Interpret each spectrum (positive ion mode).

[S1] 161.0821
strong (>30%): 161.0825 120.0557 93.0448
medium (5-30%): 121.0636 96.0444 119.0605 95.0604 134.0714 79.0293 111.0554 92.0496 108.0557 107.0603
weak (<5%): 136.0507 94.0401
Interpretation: Ion formula C8H9N4+; adduct and structure open. Elutes at 0.3 min.
Fragment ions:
- m/z 79.0293 C4H3N2+
- m/z 92.0496 C6H6N+
- m/z 93.0448 C5H5N2+
- m/z 94.0401 C4H4N3+
- m/z 95.0604 C5H7N2+
- m/z 107.0603 C6H7N2+
- m/z 108.0557 C5H6N3+
- m/z 119.0605 C7H7N2+
- m/z 120.0557 C6H6N3+
- m/z 121.0636 C6H7N3+•
- m/z 134.0714 C7H8N3+
- m/z 161.0825 C8H9N4+ (precursor)

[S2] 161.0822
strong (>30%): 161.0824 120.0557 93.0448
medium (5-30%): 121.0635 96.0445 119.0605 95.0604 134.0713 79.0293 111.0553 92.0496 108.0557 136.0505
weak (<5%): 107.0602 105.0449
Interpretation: Ion formula C8H9N4+; adduct and structure open. Elutes at 0.4 min.
Fragment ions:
- m/z 79.0293 C4H3N2+
- m/z 92.0496 C6H6N+
- m/z 93.0448 C5H5N2+
- m/z 95.0604 C5H7N2+
- m/z 105.0449 C6H5N2+
- m/z 107.0602 C6H7N2+
- m/z 108.0557 C5H6N3+
- m/z 119.0605 C7H7N2+
- m/z 120.0557 C6H6N3+
- m/z 121.0635 C6H7N3+•
- m/z 134.0713 C7H8N3+
- m/z 161.0824 C8H9N4+ (precursor)

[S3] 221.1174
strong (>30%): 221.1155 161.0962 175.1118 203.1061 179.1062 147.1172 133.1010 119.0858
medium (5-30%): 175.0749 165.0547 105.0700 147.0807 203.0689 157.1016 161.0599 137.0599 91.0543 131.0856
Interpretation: No annotation. Elutes at 0.5 min.

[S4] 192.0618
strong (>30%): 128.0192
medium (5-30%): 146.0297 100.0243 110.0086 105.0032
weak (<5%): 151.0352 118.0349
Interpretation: No confident match or formula. Elutes at 0.6 min.

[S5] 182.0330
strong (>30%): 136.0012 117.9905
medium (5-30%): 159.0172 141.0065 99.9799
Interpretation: Unknown. Elutes at 0.6 min.

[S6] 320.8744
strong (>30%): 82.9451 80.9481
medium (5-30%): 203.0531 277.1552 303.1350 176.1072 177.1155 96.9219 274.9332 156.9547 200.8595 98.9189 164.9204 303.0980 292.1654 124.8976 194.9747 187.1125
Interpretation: No annotation. Elutes at 0.6 min.

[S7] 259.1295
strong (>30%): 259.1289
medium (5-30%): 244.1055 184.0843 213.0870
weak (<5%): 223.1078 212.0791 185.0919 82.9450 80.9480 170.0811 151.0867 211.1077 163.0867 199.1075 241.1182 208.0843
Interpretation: C11H19N2O5+; most likely C11H18N2O5 as [M+H]+. No structure assigned. Elutes at 0.7 min.
Fragment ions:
- m/z 151.0867 C8H11N2O+
- m/z 163.0867 C9H11N2O+
- m/z 170.0811 C8H12NO3+
- m/z 184.0843 C8H12N2O3+•
- m/z 185.0919 C8H13N2O3+
- m/z 199.1075 C9H15N2O3+
- m/z 211.1077 C10H15N2O3+
- m/z 212.0791 C9H12N2O4+•
- m/z 213.0870 C9H13N2O4+
- m/z 223.1078 C11H15N2O3+
- m/z 241.1182 C11H17N2O4+
- m/z 244.1055 C10H16N2O5+•
- m/z 259.1289 C11H19N2O5+ (precursor)
Candidates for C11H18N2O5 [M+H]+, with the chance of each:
- aplysiapalythine C, CN=C1CC(O)(CO)CC(NCC(=O)O)=C1OC, p=0.29
- COC1=C(NC=C(O)CO)CC(O)(CO)CC1=N (in silico), p=0.06
- something else, p=0.65

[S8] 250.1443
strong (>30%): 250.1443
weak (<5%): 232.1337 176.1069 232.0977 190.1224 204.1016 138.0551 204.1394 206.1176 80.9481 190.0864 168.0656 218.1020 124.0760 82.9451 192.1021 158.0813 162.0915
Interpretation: Ion formula C14H20NO3+; adduct and structure open. Elutes at 0.7 min.
Fragment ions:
- m/z 124.0760 C7H10NO+
- m/z 138.0551 C7H8NO2+
- m/z 158.0813 C7H12NO3+
- m/z 162.0915 C10H12NO+
- m/z 168.0656 C8H10NO3+
- m/z 176.1069 C11H14NO+
- m/z 190.0864 C11H12NO2+
- m/z 190.1224 C12H16NO+
- m/z 192.1021 C11H14NO2+
- m/z 204.1016 C12H14NO2+
- m/z 204.1394 C13H18NO+
- m/z 206.1176 C12H16NO2+
- m/z 232.1337 C14H18NO2+
- m/z 250.1443 C14H20NO3+ (precursor)

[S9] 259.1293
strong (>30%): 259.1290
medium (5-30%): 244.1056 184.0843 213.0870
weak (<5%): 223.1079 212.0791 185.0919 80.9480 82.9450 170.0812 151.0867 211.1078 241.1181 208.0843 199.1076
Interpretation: C11H19N2O5+; most likely C11H18N2O5 as [M+H]+. No structure assigned. Elutes at 0.8 min.
Fragment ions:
- m/z 151.0867 C8H11N2O+
- m/z 170.0812 C8H12NO3+
- m/z 184.0843 C8H12N2O3+•
- m/z 185.0919 C8H13N2O3+
- m/z 199.1076 C9H15N2O3+
- m/z 211.1078 C10H15N2O3+
- m/z 212.0791 C9H12N2O4+•
- m/z 213.0870 C9H13N2O4+
- m/z 223.1079 C11H15N2O3+
- m/z 241.1181 C11H17N2O4+
- m/z 244.1056 C10H16N2O5+•
- m/z 259.1290 C11H19N2O5+ (precursor)
Candidates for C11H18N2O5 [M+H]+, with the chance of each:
- aplysiapalythine C, CN=C1CC(O)(CO)CC(NCC(=O)O)=C1OC, p=0.29
- COC1=C(NC=C(O)CO)CC(O)(CO)CC1=N (in silico), p=0.06
- something else, p=0.65

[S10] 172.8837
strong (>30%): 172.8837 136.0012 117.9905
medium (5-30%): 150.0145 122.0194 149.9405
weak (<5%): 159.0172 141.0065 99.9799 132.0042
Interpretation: No annotation. Elutes at 0.8 min.

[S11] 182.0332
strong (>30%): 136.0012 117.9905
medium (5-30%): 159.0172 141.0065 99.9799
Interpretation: Unknown. Elutes at 0.8 min.

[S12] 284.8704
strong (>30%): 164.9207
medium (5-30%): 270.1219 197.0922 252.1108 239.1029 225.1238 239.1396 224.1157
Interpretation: Unknown. Elutes at 0.8 min.

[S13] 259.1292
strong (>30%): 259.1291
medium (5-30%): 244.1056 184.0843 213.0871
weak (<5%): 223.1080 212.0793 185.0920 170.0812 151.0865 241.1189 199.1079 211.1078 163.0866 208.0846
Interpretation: C11H19N2O5+; most likely C11H18N2O5 as [M+H]+. No structure assigned. Elutes at 0.8 min.
Fragment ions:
- m/z 151.0865 C8H11N2O+
- m/z 163.0866 C9H11N2O+
- m/z 170.0812 C8H12NO3+
- m/z 184.0843 C8H12N2O3+•
- m/z 185.0920 C8H13N2O3+
- m/z 199.1079 C9H15N2O3+
- m/z 211.1078 C10H15N2O3+
- m/z 212.0793 C9H12N2O4+•
- m/z 213.0871 C9H13N2O4+
- m/z 223.1080 C11H15N2O3+
- m/z 241.1189 C11H17N2O4+
- m/z 244.1056 C10H16N2O5+•
- m/z 259.1291 C11H19N2O5+ (precursor)
Candidates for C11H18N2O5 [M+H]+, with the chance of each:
- aplysiapalythine C, CN=C1CC(O)(CO)CC(NCC(=O)O)=C1OC, p=0.29
- COC1=C(NC=C(O)CO)CC(O)(CO)CC1=N (in silico), p=0.06
- something else, p=0.65

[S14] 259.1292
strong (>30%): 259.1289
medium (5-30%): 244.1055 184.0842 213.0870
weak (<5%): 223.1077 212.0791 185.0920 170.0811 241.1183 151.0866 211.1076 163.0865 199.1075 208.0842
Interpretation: Ion formula C11H19N2O5+; adduct and structure open. Elutes at 0.9 min.
Fragment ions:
- m/z 151.0866 C8H11N2O+
- m/z 163.0865 C9H11N2O+
- m/z 170.0811 C8H12NO3+
- m/z 184.0842 C8H12N2O3+•
- m/z 185.0920 C8H13N2O3+
- m/z 199.1075 C9H15N2O3+
- m/z 211.1076 C10H15N2O3+
- m/z 212.0791 C9H12N2O4+•
- m/z 213.0870 C9H13N2O4+
- m/z 223.1077 C11H15N2O3+
- m/z 241.1183 C11H17N2O4+
- m/z 244.1055 C10H16N2O5+•
- m/z 259.1289 C11H19N2O5+ (precursor)

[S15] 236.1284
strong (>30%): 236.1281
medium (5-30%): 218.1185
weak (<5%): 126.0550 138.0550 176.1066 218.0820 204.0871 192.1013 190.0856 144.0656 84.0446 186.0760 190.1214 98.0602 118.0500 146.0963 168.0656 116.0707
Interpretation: Ion formula C13H18NO3+; adduct and structure open. Elutes at 1.0 min.
Fragment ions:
- m/z 84.0446 C4H6NO+
- m/z 98.0602 C5H8NO+
- m/z 116.0707 C5H10NO2+
- m/z 118.0500 C4H8NO3+
- m/z 126.0550 C6H8NO2+
- m/z 138.0550 C7H8NO2+
- m/z 144.0656 C6H10NO3+
- m/z 146.0963 C10H12N+
- m/z 168.0656 C8H10NO3+
- m/z 176.1066 C11H14NO+
- m/z 190.0856 C11H12NO2+
- m/z 192.1013 C11H14NO2+
- m/z 218.1185 C13H16NO2+
- m/z 236.1281 C13H18NO3+ (precursor)

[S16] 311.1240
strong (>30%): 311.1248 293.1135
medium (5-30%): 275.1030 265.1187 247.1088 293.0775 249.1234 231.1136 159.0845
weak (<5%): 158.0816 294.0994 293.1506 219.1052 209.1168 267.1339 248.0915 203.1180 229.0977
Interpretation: Ion formula C14H19N2O6+; adduct and structure open. Elutes at 1.0 min.
Fragment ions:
- m/z 158.0816 C7H12NO3+
- m/z 203.1180 C12H15N2O+
- m/z 209.1168 C12H17O3+
- m/z 229.0977 C13H13N2O2+
- m/z 231.1136 C13H15N2O2+
- m/z 247.1088 C13H15N2O3+
- m/z 248.0915 C13H14NO4+
- m/z 249.1234 C13H17N2O3+
- m/z 265.1187 C13H17N2O4+
- m/z 267.1339 C13H19N2O4+
- m/z 275.1030 C14H15N2O4+
- m/z 293.1135 C14H17N2O5+
- m/z 311.1248 C14H19N2O6+ (precursor)

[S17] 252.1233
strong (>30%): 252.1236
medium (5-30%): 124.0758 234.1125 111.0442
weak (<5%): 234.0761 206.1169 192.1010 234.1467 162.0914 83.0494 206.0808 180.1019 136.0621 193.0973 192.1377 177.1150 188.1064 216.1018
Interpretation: Ion formula C13H18NO4+; adduct and structure open. Elutes at 1.1 min.
Fragment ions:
- m/z 83.0494 C5H7O+
- m/z 111.0442 C6H7O2+
- m/z 124.0758 C7H10NO+
- m/z 162.0914 C10H12NO+
- m/z 177.1150 C11H15NO+•
- m/z 180.1019 C10H14NO2+
- m/z 188.1064 C12H14NO+
- m/z 192.1010 C11H14NO2+
- m/z 206.0808 C11H12NO3+
- m/z 206.1169 C12H16NO2+
- m/z 216.1018 C13H14NO2+
- m/z 234.1125 C13H16NO3+
- m/z 252.1236 C13H18NO4+ (precursor)

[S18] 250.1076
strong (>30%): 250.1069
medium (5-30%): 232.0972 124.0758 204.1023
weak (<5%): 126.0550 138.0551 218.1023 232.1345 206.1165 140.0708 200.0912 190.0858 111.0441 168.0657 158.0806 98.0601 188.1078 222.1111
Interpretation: Ion formula C13H16NO4+; adduct and structure open. Elutes at 1.1 min.
Fragment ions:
- m/z 98.0601 C5H8NO+
- m/z 111.0441 C6H7O2+
- m/z 124.0758 C7H10NO+
- m/z 126.0550 C6H8NO2+
- m/z 138.0551 C7H8NO2+
- m/z 140.0708 C7H10NO2+
- m/z 158.0806 C7H12NO3+
- m/z 168.0657 C8H10NO3+
- m/z 188.1078 C12H14NO+
- m/z 190.0858 C11H12NO2+
- m/z 200.0912 C9H14NO4+
- m/z 204.1023 C12H14NO2+
- m/z 232.0972 C13H14NO3+
- m/z 250.1069 C13H16NO4+ (precursor)

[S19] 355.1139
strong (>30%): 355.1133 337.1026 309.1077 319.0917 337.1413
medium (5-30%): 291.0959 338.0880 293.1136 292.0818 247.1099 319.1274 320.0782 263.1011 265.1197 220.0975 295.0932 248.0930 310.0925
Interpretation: C15H19N2O8+; most likely C15H18N2O8 as [M+H]+. No structure assigned. Elutes at 1.1 min.
Fragment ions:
- m/z 220.0975 C12H14NO3+
- m/z 291.0959 C11H17NO8+•
- m/z 292.0818 C14H14NO6+
- m/z 293.1136 C14H17N2O5+
- m/z 295.0932 C13H15N2O6+
- m/z 309.1077 C14H17N2O6+
- m/z 310.0925 C14H16NO7+
- m/z 319.0917 C15H15N2O6+
- m/z 337.1026 C15H17N2O7+
- m/z 338.0880 C15H16NO8+
- m/z 355.1133 C15H19N2O8+ (precursor)

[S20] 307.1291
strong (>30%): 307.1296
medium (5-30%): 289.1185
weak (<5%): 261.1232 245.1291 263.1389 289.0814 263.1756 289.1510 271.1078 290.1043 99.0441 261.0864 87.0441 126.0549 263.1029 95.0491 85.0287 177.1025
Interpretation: Tentative composition C15H19N2O5+. Elutes at 1.1 min.
Fragment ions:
- m/z 85.0287 C4H5O2+
- m/z 87.0441 C4H7O2+
- m/z 95.0491 C6H7O+
- m/z 99.0441 C5H7O2+
- m/z 126.0549 C6H8NO2+
- m/z 177.1025 C10H13N2O+
- m/z 245.1291 C14H17N2O2+
- m/z 261.0864 C13H13N2O4+
- m/z 261.1232 C14H17N2O3+
- m/z 263.1029 C13H15N2O4+
- m/z 263.1389 C14H19N2O3+
- m/z 271.1078 C15H15N2O3+
- m/z 289.1185 C15H17N2O4+
- m/z 307.1296 C15H19N2O5+ (precursor)

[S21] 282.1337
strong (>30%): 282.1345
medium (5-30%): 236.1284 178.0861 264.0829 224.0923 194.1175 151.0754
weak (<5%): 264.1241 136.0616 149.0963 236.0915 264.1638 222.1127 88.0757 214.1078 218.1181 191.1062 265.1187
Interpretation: C14H20NO5+; most likely C14H19NO5 as [M+H]+. No structure assigned. Likely class: Carboxylic acids and derivatives. Elutes at 1.1 min.
Fragment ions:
- m/z 88.0757 C4H10NO+
- m/z 149.0963 C10H13O+
- m/z 151.0754 C9H11O2+
- m/z 178.0861 C10H12NO2+
- m/z 191.1062 C12H15O2+
- m/z 194.1175 C11H16NO2+
- m/z 214.1078 C10H16NO4+
- m/z 218.1181 C13H16NO2+
- m/z 222.1127 C12H16NO3+
- m/z 224.0923 C11H14NO4+
- m/z 236.0915 C12H14NO4+
- m/z 236.1284 C13H18NO3+
- m/z 264.1241 C14H18NO4+
- m/z 282.1345 C14H20NO5+ (precursor)

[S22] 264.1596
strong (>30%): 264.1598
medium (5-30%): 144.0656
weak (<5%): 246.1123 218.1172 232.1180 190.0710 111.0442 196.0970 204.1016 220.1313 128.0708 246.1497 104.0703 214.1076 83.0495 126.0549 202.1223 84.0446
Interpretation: Ion formula C15H22NO3+; adduct and structure open. Elutes at 1.1 min.
Fragment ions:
- m/z 83.0495 C5H7O+
- m/z 84.0446 C4H6NO+
- m/z 104.0703 C4H10NO2+
- m/z 111.0442 C6H7O2+
- m/z 126.0549 C6H8NO2+
- m/z 128.0708 C6H10NO2+
- m/z 144.0656 C6H10NO3+
- m/z 196.0970 C10H14NO3+
- m/z 202.1223 C13H16NO+
- m/z 204.1016 C12H14NO2+
- m/z 218.1172 C13H16NO2+
- m/z 246.1497 C15H20NO2+
- m/z 264.1598 C15H22NO3+ (precursor)

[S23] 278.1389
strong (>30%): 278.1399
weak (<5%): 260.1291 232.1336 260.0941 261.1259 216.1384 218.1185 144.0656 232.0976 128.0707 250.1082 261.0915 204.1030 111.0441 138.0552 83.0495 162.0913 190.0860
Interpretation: Ion formula C15H20NO4+; adduct and structure open. Elutes at 1.2 min.
Fragment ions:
- m/z 83.0495 C5H7O+
- m/z 111.0441 C6H7O2+
- m/z 128.0707 C6H10NO2+
- m/z 138.0552 C7H8NO2+
- m/z 144.0656 C6H10NO3+
- m/z 162.0913 C10H12NO+
- m/z 190.0860 C11H12NO2+
- m/z 204.1030 C12H14NO2+
- m/z 216.1384 C14H18NO+
- m/z 218.1185 C13H16NO2+
- m/z 232.0976 C13H14NO3+
- m/z 232.1336 C14H18NO2+
- m/z 250.1082 C13H16NO4+
- m/z 260.1291 C15H18NO3+
- m/z 278.1399 C15H20NO4+ (precursor)

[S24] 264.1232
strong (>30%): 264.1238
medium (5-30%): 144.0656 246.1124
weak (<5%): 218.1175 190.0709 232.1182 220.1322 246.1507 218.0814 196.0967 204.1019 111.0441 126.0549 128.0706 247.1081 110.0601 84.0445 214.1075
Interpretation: Ion formula C14H18NO4+; adduct and structure open. Elutes at 1.2 min.
Fragment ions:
- m/z 84.0445 C4H6NO+
- m/z 110.0601 C6H8NO+
- m/z 111.0441 C6H7O2+
- m/z 126.0549 C6H8NO2+
- m/z 128.0706 C6H10NO2+
- m/z 144.0656 C6H10NO3+
- m/z 196.0967 C10H14NO3+
- m/z 204.1019 C12H14NO2+
- m/z 214.1075 C10H16NO4+
- m/z 218.0814 C12H12NO3+
- m/z 218.1175 C13H16NO2+
- m/z 246.1124 C14H16NO3+
- m/z 264.1238 C14H18NO4+ (precursor)

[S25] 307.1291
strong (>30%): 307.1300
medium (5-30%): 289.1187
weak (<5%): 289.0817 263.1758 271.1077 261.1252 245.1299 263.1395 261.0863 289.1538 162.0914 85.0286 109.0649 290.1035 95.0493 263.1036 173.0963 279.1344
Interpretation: Ion formula C15H19N2O5+; adduct and structure open. Elutes at 1.2 min.
Fragment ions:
- m/z 85.0286 C4H5O2+
- m/z 95.0493 C6H7O+
- m/z 109.0649 C7H9O+
- m/z 162.0914 C10H12NO+
- m/z 173.0963 C12H13O+
- m/z 261.0863 C13H13N2O4+
- m/z 263.1036 C13H15N2O4+
- m/z 263.1395 C14H19N2O3+
- m/z 271.1077 C15H15N2O3+
- m/z 279.1344 C14H19N2O4+
- m/z 289.1187 C15H17N2O4+
- m/z 290.1035 C15H16NO5+
- m/z 307.1300 C15H19N2O5+ (precursor)

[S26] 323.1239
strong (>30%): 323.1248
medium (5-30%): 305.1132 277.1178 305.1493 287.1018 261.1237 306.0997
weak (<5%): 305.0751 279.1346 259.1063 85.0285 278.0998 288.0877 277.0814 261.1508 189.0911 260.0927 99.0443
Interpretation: Ion formula C15H19N2O6+; adduct and structure open. Elutes at 1.2 min.
Fragment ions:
- m/z 85.0285 C4H5O2+
- m/z 99.0443 C5H7O2+
- m/z 189.0911 C12H13O2+
- m/z 260.0927 C14H14NO4+
- m/z 261.1237 C14H17N2O3+
- m/z 277.0814 C13H13N2O5+
- m/z 277.1178 C14H17N2O4+
- m/z 279.1346 C14H19N2O4+
- m/z 288.0877 C15H14NO5+
- m/z 305.1132 C15H17N2O5+
- m/z 323.1248 C15H19N2O6+ (precursor)

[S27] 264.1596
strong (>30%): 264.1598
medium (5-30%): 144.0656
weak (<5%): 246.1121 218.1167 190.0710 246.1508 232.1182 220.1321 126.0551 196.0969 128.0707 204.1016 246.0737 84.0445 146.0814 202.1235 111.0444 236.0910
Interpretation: Ion formula C15H22NO3+; adduct and structure open. Elutes at 1.2 min.
Fragment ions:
- m/z 84.0445 C4H6NO+
- m/z 111.0444 C6H7O2+
- m/z 126.0551 C6H8NO2+
- m/z 128.0707 C6H10NO2+
- m/z 144.0656 C6H10NO3+
- m/z 146.0814 C6H12NO3+
- m/z 196.0969 C10H14NO3+
- m/z 202.1235 C13H16NO+
- m/z 204.1016 C12H14NO2+
- m/z 218.1167 C13H16NO2+
- m/z 264.1598 C15H22NO3+ (precursor)

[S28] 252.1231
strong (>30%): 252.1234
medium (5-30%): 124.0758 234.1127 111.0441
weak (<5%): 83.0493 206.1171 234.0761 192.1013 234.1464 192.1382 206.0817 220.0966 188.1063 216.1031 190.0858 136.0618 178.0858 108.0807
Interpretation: Ion formula C13H18NO4+; adduct and structure open. Elutes at 1.3 min.
Fragment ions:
- m/z 83.0493 C5H7O+
- m/z 108.0807 C7H10N+
- m/z 111.0441 C6H7O2+
- m/z 124.0758 C7H10NO+
- m/z 178.0858 C10H12NO2+
- m/z 188.1063 C12H14NO+
- m/z 190.0858 C11H12NO2+
- m/z 192.1013 C11H14NO2+
- m/z 206.0817 C11H12NO3+
- m/z 206.1171 C12H16NO2+
- m/z 220.0966 C12H14NO3+
- m/z 234.1127 C13H16NO3+
- m/z 252.1234 C13H18NO4+ (precursor)

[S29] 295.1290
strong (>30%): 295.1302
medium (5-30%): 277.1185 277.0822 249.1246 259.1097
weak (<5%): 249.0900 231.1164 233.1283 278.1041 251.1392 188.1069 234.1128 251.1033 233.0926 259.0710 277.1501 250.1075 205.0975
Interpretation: Ion formula C14H19N2O5+; adduct and structure open. Elutes at 1.3 min.
Fragment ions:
- m/z 188.1069 C12H14NO+
- m/z 205.0975 C11H13N2O2+
- m/z 233.0926 C12H13N2O3+
- m/z 233.1283 C13H17N2O2+
- m/z 234.1128 C13H16NO3+
- m/z 250.1075 C13H16NO4+
- m/z 251.1033 C12H15N2O4+
- m/z 251.1392 C13H19N2O3+
- m/z 277.1185 C14H17N2O4+
- m/z 295.1302 C14H19N2O5+ (precursor)

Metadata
Source given for the study: environmental samples
Instrument: Q Exactive
Material: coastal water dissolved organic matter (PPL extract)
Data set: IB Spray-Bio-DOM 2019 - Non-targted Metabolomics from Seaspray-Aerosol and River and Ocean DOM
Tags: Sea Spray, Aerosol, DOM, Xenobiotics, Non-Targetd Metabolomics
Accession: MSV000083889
